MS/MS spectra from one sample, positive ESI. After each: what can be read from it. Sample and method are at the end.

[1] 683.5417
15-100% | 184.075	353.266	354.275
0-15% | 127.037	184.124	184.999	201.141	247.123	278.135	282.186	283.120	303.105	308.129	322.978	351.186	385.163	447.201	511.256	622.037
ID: Composition C38H76NaO8+; not identified further. Confidence 0.95. Eluted at 438 s.
Peak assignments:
- m/z 353.266 C19H38NaO4+
- m/z 303.105 C11H20NaO8+
- m/z 127.037 C4H8NaO3+

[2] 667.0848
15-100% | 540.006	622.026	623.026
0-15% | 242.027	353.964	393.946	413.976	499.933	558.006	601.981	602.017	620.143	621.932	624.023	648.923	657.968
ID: Formula C28H21BrF2N8O5 ([M+H]+), rings plus double bonds: 21. No structure assigned. Eluted at 77 s.
Peak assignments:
- m/z 623.026 C25H14BrF2N8O5+ (C3H8 lost)
- m/z 622.026 C26H15BrF2N7O5+ (C2H7N lost)
- m/z 540.006 C21H12BrFN7O5+

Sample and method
Species named by the depositors: Coral
MS platform: Q Exactive
Material: whole coral
Dataset: Coral Organelles
